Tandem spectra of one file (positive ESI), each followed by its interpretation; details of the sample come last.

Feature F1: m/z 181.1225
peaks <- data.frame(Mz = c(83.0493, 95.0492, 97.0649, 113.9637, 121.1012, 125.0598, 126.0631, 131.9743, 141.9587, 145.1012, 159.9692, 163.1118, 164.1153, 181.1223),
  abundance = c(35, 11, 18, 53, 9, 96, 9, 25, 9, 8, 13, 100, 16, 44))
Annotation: Ion C11H17O2+, likely [M+H]+ of C11H16O2; structure open. tR 2.2 min.
Peaks: 83.0493 = C5H7O+ (loss of C6H10O); 95.0492 = C6H7O+ (loss of C5H10O); 97.0649 = C6H9O+ (loss of C5H8O); 121.1012 = C9H13+ (loss of C2H4O2); 125.0598 = C7H9O2+ (loss of C4H8); 145.1012 = C11H13+ (loss of 2 H2O); 163.1118 = C11H15O+ (loss of H2O); 181.1223 = C11H17O2+ (precursor)

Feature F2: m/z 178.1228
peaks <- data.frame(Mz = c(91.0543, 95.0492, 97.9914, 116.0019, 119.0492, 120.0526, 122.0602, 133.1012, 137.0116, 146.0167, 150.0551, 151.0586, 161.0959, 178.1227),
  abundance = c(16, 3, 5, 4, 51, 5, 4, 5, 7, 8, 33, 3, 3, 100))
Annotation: The ion is C11H16NO+. tR 2.5 min.
Peaks: 91.0543 = C7H7+ (loss of C4H9NO); 95.0492 = C6H7O+ (loss of C5H9N); 119.0492 = C8H7O+ (loss of C3H9N); 122.0602 = C7H8NO+ (loss of C4H8); 133.1012 = C10H13+ (loss of CH3NO); 161.0959 = C11H13O+ (loss of NH3); 178.1227 = C11H16NO+ (precursor)

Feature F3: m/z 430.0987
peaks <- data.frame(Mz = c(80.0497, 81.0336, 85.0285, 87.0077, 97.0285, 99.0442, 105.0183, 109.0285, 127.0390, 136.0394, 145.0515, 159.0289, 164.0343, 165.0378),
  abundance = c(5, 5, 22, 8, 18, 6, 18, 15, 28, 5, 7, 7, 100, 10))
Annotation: Ion C17H20NO12+, likely [M+H]+ of C17H19NO12; structure open. tR 2.2 min.
Peaks: 80.0497 = C5H6N+; 81.0336 = C5H5O+; 85.0285 = C4H5O2+; 87.0077 = C3H3O3+; 97.0285 = C5H5O2+; 99.0442 = C5H7O2+; 105.0183 = C3H5O4+; 109.0285 = C6H5O2+; 127.0390 = C6H7O3+; 136.0394 = C7H6NO2+; 159.0289 = C6H7O5+; 164.0343 = C8H6NO3+
Chance of each structure for C17H19NO12 [M+H]+: O=C(O)CC(=O)OCC1OC(OC2Oc3ccccc3N(O)C2=O)C(O)C(O)C1O (in silico) (16%); other (84%)

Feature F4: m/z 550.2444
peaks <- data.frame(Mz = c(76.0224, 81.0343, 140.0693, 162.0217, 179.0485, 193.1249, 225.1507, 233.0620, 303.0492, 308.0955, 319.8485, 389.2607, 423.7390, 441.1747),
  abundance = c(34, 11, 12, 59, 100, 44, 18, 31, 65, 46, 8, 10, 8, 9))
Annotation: Ion C23H40N3O10S+, likely [M+H]+ of C23H39N3O10S; structure open. Likely class: Carboxylic acids and derivatives. tR 2.8 min.
Peaks: 76.0224 = C2H6NS+; 81.0343 = C5H5O+; 162.0217 = C5H8NO3S+; 193.1249 = C9H21O2S+; 225.1507 = C16H19N+•; 303.0492 = C7H15N2O9S+; 308.0955 = C11H18NO9+; 441.1747 = C21H29O10+ (loss of C2H11N3S)

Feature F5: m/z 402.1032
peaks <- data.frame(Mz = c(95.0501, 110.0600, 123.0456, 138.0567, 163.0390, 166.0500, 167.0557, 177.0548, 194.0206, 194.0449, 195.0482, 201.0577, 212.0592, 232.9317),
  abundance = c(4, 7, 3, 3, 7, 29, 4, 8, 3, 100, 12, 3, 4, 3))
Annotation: Ion C16H20NO11+, likely [M+H]+ of C16H19NO11; structure open. tR 2.4 min.
Peaks: 95.0501 = C6H7O+; 110.0600 = C6H8NO+; 163.0390 = C9H7O3+; 166.0500 = C8H8NO3+; 177.0548 = C10H9O3+; 194.0449 = C9H8NO4+

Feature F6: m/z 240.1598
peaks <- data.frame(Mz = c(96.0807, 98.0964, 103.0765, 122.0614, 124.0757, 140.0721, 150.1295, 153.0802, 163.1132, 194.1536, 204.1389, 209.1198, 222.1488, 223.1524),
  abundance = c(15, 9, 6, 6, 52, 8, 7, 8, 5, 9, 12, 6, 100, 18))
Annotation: Ion C13H22NO3+, likely [M+H]+ of C13H21NO3; structure open. tR 3.0 min.
Peaks: 96.0807 = C6H10N+ (loss of C7H12O3); 98.0964 = C6H12N+ (loss of C7H10O3); 124.0757 = C7H10NO+ (loss of C6H12O2); 194.1536 = C12H20NO+ (loss of CH2O2); 204.1389 = C13H18NO+ (loss of 2 H2O); 222.1488 = C13H20NO2+ (loss of H2O)

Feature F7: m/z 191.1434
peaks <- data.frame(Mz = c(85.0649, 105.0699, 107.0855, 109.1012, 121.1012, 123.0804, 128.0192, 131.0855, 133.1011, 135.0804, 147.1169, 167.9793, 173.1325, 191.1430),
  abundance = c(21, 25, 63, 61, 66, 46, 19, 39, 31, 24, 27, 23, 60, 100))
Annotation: The ion is C13H19O+. tR 3.2 min.
Peaks: 85.0649 = C5H9O+ (loss of C8H10); 105.0699 = C8H9+ (loss of C5H10O); 107.0855 = C8H11+ (loss of C5H8O); 109.1012 = C8H13+ (loss of C5H6O); 121.1012 = C9H13+ (loss of C4H6O); 123.0804 = C8H11O+ (loss of C5H8); 131.0855 = C10H11+ (loss of C3H8O); 133.1011 = C10H13+ (loss of C3H6O); 135.0804 = C9H11O+ (loss of C4H8); 147.1169 = C11H15+ (loss of C2H4O); 173.1325 = C13H17+ (loss of H2O); 191.1430 = C13H19O+ (precursor)

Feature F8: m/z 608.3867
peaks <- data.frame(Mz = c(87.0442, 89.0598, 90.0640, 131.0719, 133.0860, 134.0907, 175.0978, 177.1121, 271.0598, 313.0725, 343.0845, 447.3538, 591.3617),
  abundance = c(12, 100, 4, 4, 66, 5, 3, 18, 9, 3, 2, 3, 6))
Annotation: Level 3: C26H54O14 | [M+NH4]+ | HO-PEG13-OH or isomer | C(COCCO)OCCOCCOCCOCCOCCOCCOCCOCCOCCOCCOCCO. tR 2.5 min.
Peaks: 87.0442 = C4H7O2+; 89.0598 = C4H9O2+; 133.0860 = C6H13O3+; 177.1121 = C8H17O4+

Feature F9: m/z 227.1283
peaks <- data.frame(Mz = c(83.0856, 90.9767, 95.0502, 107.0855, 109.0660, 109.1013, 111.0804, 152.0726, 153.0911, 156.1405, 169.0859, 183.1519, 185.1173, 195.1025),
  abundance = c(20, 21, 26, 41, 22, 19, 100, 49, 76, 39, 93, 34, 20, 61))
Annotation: Ion C12H19O4+, likely [M+H]+ of C12H18O4; structure open. Likely class: Keto acids and derivatives. tR 2.8 min.
Peaks: 83.0856 = C6H11+ (loss of C6H8O4); 95.0502 = C6H7O+ (loss of C6H12O3); 107.0855 = C8H11+ (loss of C4H8O4); 109.1013 = C8H13+ (loss of C4H6O4); 111.0804 = C7H11O+ (loss of C5H8O3); 153.0911 = C9H13O2+ (loss of C3H6O2); 169.0859 = C9H13O3+ (loss of C3H6O); 185.1173 = C10H17O3+ (loss of C2H2O); 195.1025 = C11H15O3+ (loss of CH4O)

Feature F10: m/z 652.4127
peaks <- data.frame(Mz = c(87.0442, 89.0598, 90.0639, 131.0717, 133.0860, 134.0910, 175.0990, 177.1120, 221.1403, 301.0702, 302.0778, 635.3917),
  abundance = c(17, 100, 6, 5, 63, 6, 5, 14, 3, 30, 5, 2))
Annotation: Level 3: C28H58O15 | [M+NH4]+ | HO-PEG14-OH or isomer | OCCOCCOCCOCCOCCOCCOCCOCCOCCOCCOCCOCCOCCOCCO. tR 2.5 min.
Peaks: 87.0442 = C4H7O2+; 89.0598 = C4H9O2+; 133.0860 = C6H13O3+; 177.1120 = C8H17O4+

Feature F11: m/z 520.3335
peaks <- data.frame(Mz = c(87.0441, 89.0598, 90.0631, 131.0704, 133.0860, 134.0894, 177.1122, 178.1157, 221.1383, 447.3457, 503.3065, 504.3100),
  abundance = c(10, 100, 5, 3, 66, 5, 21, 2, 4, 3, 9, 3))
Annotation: Level 2: undecaethylene glycol | C22H46O12 | [M+NH4]+ | OCCOCCOCCOCCOCCOCCOCCOCCOCCOCCOCCO. Compound class: Organic oxygen compounds > Organooxygen compounds. tR 2.3 min.
Peaks: 87.0441 = C4H7O2+; 89.0598 = C4H9O2+ (piece *CCOCCO); 131.0704 = C6H11O3+; 133.0860 = C6H13O3+ (piece *CCOCCOCCO); 177.1122 = C8H17O4+ (piece *CCOCCOCCOCCO); 221.1383 = C10H21O5+ (piece *CCOCCOCCOCCOCCO); 503.3065 = C22H47O12+ (loss of NH3)

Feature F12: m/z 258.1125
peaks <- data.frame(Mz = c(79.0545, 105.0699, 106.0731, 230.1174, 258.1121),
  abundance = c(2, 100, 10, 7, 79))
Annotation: The ion is C15H16NO3+. tR 3.1 min.
Peaks: 105.0699 = C8H9+ (loss of C7H7NO3); 230.1174 = C14H16NO2+ (loss of CO); 258.1121 = C15H16NO3+ (precursor)

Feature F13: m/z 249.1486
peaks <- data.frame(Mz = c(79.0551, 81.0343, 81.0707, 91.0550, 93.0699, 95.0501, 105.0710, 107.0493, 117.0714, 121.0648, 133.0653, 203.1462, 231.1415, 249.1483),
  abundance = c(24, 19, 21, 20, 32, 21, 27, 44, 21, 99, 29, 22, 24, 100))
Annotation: The ion is C15H21O3+. tR 2.9 min.
Peaks: 79.0551 = C6H7+ (loss of C9H14O3); 81.0343 = C5H5O+ (loss of C10H16O2); 81.0707 = C6H9+ (loss of C9H12O3); 91.0550 = C7H7+ (loss of C8H14O3); 93.0699 = C7H9+ (loss of C8H12O3); 95.0501 = C6H7O+ (loss of C9H14O2); 107.0493 = C7H7O+ (loss of C8H14O2); 121.0648 = C8H9O+ (loss of C7H12O2); 133.0653 = C9H9O+ (loss of C6H12O2); 249.1483 = C15H21O3+ (precursor)

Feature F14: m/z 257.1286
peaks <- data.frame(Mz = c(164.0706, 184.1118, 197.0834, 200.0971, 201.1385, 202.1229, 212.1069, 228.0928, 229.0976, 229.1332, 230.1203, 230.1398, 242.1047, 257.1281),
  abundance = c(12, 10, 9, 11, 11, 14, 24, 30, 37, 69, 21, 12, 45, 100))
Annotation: The ion is C15H17N2O2+. tR 3.2 min.
Peaks: 164.0706 = C9H10NO2+ (loss of C6H7N); 184.1118 = C13H14N+ (loss of C2H3NO2); 197.0834 = C13H11NO+•; 201.1385 = C13H17N2+ (loss of C2O2); 202.1229 = C13H16NO+ (loss of C2HNO); 212.1069 = C14H14NO+ (loss of CH3NO); 229.0976 = C13H13N2O2+ (loss of C2H4); 229.1332 = C14H17N2O+ (loss of CO); 242.1047 = C14H14N2O2+•; 257.1281 = C15H17N2O2+ (precursor)

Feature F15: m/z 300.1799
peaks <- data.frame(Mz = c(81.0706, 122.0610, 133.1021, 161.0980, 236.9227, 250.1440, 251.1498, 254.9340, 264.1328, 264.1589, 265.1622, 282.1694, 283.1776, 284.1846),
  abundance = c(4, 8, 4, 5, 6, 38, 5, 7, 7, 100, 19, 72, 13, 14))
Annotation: Ion formula probably C15H26NO5+. tR 3.2 min.
Peaks: 81.0706 = C6H9+; 122.0610 = C7H8NO+ (loss of C8H18O4); 133.1021 = C10H13+ (loss of C5H13NO5); 250.1440 = C14H20NO3+ (loss of CH6O2); 264.1589 = C15H22NO3+ (loss of 2 H2O); 282.1694 = C15H24NO4+ (loss of H2O); 283.1776 = C15H25NO4+•

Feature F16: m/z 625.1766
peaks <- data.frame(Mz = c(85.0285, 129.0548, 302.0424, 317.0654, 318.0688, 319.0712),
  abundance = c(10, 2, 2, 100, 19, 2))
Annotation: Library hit: isorhamnetin-3-O-rutinoside; C28H32O16; [M+H]+; COc1cc(-c2oc3cc(O)cc(O)c3c(=O)c2OC2OC(COC3OC(C)C(O)C(O)C3O)C(O)C(O)C2O)ccc1O. Alternative with the same formula: Isorhamnetin 3-O-neohesperidoside (COc1cc(-c2oc3cc(O)cc(O)c3c(=O)c2OC2OC(CO)C(O)C(O)C2OC2OC(C)C(O)C(O)C2O)ccc1O). (Phenylpropanoids and polyketides > Flavonoids). tR 2.7 min.
Peaks: 85.0285 = C4H5O2+; 129.0548 = C6H9O3+; 317.0654 = C16H13O7+

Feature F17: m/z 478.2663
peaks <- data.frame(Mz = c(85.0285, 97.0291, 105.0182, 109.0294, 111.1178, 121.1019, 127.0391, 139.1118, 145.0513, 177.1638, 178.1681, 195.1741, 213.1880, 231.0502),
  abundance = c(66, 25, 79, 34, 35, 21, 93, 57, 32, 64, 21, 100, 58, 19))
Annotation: The ion is C22H40NO10+. tR 3.0 min.
Peaks: 85.0285 = C4H5O2+; 97.0291 = C5H5O2+; 105.0182 = C3H5O4+; 109.0294 = C6H5O2+; 111.1178 = C8H15+; 121.1019 = C9H13+; 127.0391 = C6H7O3+; 139.1118 = C9H15O+; 177.1638 = C13H21+; 195.1741 = C13H23O+; 231.0502 = C9H11O7+

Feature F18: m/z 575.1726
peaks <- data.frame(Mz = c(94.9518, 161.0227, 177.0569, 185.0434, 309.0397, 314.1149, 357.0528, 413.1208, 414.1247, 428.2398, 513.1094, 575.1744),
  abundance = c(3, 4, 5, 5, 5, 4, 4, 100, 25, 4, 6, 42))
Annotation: Ion C26H32NaO13+, likely [M+Na]+ of C26H32O13; structure open. tR 2.1 min.
Peaks: 161.0227 = C9H5O3+; 185.0434 = C8H9O5+; 309.0397 = C17H9O6+; 413.1208 = C20H22NaO8+ (loss of C6H10O5); 575.1744 = C26H32NaO13+ (precursor)

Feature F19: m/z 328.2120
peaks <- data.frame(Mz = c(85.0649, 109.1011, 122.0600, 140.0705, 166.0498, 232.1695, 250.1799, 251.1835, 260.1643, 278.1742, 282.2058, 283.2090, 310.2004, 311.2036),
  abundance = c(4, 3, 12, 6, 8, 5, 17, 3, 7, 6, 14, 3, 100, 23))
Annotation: The ion is C17H30NO5+. tR 3.3 min.
Peaks: 85.0649 = C5H9O+; 122.0600 = C7H8NO+; 140.0705 = C7H10NO2+ (loss of C10H20O3); 166.0498 = C8H8NO3+ (loss of C9H22O2); 232.1695 = C15H22NO+ (loss of C2H8O4); 250.1799 = C15H24NO2+ (loss of C2H6O3); 260.1643 = C16H22NO2+ (loss of CH8O3); 278.1742 = C16H24NO3+ (loss of CH6O2); 282.2058 = C16H28NO3+ (loss of CH2O2); 310.2004 = C17H28NO4+ (loss of H2O)

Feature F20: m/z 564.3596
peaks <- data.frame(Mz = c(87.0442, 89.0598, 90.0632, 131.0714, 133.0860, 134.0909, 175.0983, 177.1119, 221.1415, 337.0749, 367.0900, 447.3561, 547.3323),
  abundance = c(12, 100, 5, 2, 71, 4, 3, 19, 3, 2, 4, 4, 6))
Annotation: [M+NH4]+, C24H50O13, OCCOCCOCCOCCOCCOCCOCCOCCOCCOCCOCCOCCO, dodecaethylene glycol [level 2]. Class: Organic oxygen compounds > Organooxygen compounds. tR 2.4 min.
Peaks: 87.0442 = C4H7O2+; 89.0598 = C4H9O2+ (piece *CCOCCO); 133.0860 = C6H13O3+ (piece *CCOCCOCCO); 177.1119 = C8H17O4+ (piece *CCOCCOCCOCCO); 547.3323 = C24H51O13+ (loss of NH3)

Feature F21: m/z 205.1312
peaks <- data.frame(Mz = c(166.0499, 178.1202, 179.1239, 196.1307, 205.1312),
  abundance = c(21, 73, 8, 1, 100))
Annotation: The ion is C10H18N2NaO+. tR 2.9 min.
Peaks: 178.1202 = C9H17NNaO+ (loss of HCN); 205.1312 = C10H18N2NaO+ (precursor)

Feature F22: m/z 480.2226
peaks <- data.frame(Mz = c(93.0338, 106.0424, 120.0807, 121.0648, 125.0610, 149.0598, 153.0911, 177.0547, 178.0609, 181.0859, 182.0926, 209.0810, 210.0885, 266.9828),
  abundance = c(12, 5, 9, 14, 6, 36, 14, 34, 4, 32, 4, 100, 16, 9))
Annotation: Ion C24H34NO9+, likely [M+NH4]+ of C24H30O9; structure open. tR 2.4 min.
Peaks: 93.0338 = C6H5O+; 121.0648 = C8H9O+; 149.0598 = C9H9O2+; 153.0911 = C9H13O2+; 177.0547 = C10H9O3+; 181.0859 = C10H13O3+; 209.0810 = C11H13O4+; 210.0885 = C11H14O4+•

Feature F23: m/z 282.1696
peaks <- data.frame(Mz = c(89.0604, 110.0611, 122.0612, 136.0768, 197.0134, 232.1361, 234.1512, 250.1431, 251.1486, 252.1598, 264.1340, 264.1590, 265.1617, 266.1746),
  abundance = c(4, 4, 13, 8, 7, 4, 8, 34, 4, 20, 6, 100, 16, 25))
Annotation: The ion is C15H24NO4+. tR 3.2 min.
Peaks: 250.1431 = C14H20NO3+ (loss of CH4O); 252.1598 = C14H22NO3+ (loss of CH2O); 264.1590 = C15H22NO3+ (loss of H2O)

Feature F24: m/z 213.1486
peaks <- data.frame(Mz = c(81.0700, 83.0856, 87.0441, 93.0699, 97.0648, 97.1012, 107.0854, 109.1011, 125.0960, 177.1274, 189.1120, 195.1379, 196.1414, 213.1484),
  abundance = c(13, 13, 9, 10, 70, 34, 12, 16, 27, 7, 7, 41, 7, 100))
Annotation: The ion is C12H21O3+. tR 2.9 min.
Peaks: 81.0700 = C6H9+ (loss of C6H12O3); 83.0856 = C6H11+ (loss of C6H10O3); 87.0441 = C4H7O2+ (loss of C8H14O); 93.0699 = C7H9+ (loss of C5H12O3); 97.0648 = C6H9O+ (loss of C6H12O2); 97.1012 = C7H13+ (loss of C5H8O3); 107.0854 = C8H11+ (loss of C4H10O3); 109.1011 = C8H13+ (loss of C4H8O3); 125.0960 = C8H13O+ (loss of C4H8O2); 177.1274 = C12H17O+ (loss of 2 H2O); 195.1379 = C12H19O2+ (loss of H2O); 213.1484 = C12H21O3+ (precursor)

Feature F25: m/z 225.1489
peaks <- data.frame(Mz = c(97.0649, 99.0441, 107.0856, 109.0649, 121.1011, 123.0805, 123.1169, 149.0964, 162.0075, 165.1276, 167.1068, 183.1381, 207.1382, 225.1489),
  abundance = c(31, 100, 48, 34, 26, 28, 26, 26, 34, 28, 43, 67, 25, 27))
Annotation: Ion C13H21O3+, likely [M+H]+ of C13H20O3; structure open. tR 2.7 min.
Peaks: 97.0649 = C6H9O+ (loss of C7H12O2); 99.0441 = C5H7O2+ (loss of C8H14O); 107.0856 = C8H11+ (loss of C5H10O3); 109.0649 = C7H9O+ (loss of C6H12O2); 121.1011 = C9H13+ (loss of C4H8O3); 123.0805 = C8H11O+ (loss of C5H10O2); 123.1169 = C9H15+ (loss of C4H6O3); 149.0964 = C10H13O+ (loss of C3H8O2); 165.1276 = C11H17O+ (loss of C2H4O2); 167.1068 = C10H15O2+ (loss of C3H6O); 183.1381 = C11H19O2+ (loss of C2H2O); 207.1382 = C13H19O2+ (loss of H2O); 225.1489 = C13H21O3+ (precursor)

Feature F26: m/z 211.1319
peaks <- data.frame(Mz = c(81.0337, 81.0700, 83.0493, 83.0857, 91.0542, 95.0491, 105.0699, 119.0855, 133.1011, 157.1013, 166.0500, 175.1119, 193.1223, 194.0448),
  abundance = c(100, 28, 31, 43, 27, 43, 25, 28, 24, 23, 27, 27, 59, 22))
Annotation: The ion is C12H19O3+. tR 2.9 min.
Peaks: 81.0337 = C5H5O+ (loss of C7H14O2); 81.0700 = C6H9+ (loss of C6H10O3); 83.0493 = C5H7O+ (loss of C7H12O2); 83.0857 = C6H11+ (loss of C6H8O3); 91.0542 = C7H7+ (loss of C5H12O3); 95.0491 = C6H7O+ (loss of C6H12O2); 105.0699 = C8H9+ (loss of C4H10O3); 119.0855 = C9H11+ (loss of C3H8O3); 133.1011 = C10H13+ (loss of C2H6O3); 157.1013 = C12H13+ (loss of 3 H2O); 175.1119 = C12H15O+ (loss of 2 H2O); 193.1223 = C12H17O2+ (loss of H2O)
Chance of each structure for C12H18O3 [M+H]+: 2-furan-octanoic acid, O=C(O)CCCCCCCc1ccco1 (41%); other (59%)

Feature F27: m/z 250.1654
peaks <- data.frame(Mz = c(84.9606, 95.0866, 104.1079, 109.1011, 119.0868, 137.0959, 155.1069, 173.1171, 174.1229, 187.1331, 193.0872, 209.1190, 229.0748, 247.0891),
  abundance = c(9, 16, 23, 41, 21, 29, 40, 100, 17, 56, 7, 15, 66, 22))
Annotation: The ion is C11H24NO5+. tR 3.0 min.
Peaks: 95.0866 = C7H11+ (loss of C4H13NO5); 109.1011 = C8H13+ (loss of C3H11NO5); 137.0959 = C9H13O+ (loss of C2H11NO4); 155.1069 = C9H15O2+ (loss of C2H9NO3); 173.1171 = C9H17O3+ (loss of C2H7NO2); 187.1331 = C10H19O3+ (loss of CH5NO2)

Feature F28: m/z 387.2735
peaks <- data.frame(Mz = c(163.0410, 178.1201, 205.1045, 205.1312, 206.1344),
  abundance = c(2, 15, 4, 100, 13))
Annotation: The ion is C20H36N4NaO2+. tR 2.9 min.
Peaks: 178.1201 = C9H17NNaO+; 205.1312 = C10H18N2NaO+ (loss of C10H18N2O)

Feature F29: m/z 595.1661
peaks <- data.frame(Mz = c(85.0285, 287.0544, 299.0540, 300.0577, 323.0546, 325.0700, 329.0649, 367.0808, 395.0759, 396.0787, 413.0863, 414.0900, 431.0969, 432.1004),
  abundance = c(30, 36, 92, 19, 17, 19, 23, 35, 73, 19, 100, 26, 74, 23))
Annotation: The ion is C27H31O15+. tR 2.7 min.
Peaks: 85.0285 = C4H5O2+; 287.0544 = C15H11O6+; 299.0540 = C16H11O6+; 323.0546 = C18H11O6+; 325.0700 = C18H13O6+; 329.0649 = C17H13O7+; 367.0808 = C20H15O7+; 413.0863 = C21H17O9+ (loss of C6H14O6); 431.0969 = C21H19O10+ (loss of C6H12O5)

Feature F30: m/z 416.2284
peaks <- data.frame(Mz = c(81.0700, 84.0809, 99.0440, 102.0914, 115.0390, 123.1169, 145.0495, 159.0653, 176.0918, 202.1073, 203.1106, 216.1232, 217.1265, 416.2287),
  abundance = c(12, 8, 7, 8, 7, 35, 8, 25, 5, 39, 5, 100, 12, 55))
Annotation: Ion C20H34NO8+, likely [M+H]+ of C20H33NO8; structure open. tR 2.2 min.
Peaks: 81.0700 = C6H9+; 84.0809 = C5H10N+; 99.0440 = C5H7O2+; 102.0914 = C5H12NO+; 115.0390 = C5H7O3+; 123.1169 = C9H15+; 145.0495 = C6H9O4+; 159.0653 = C7H11O4+; 176.0918 = C7H14NO4+; 202.1073 = C9H16NO4+; 216.1232 = C10H18NO4+; 416.2287 = C20H34NO8+ (precursor)

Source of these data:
Species: Zea mays with Bacillus subtilis
Instrument: Q-Exactive
Preparation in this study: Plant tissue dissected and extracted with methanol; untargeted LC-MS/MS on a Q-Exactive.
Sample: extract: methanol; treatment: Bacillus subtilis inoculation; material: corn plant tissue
Study: Corn-Bacillus Interaction V
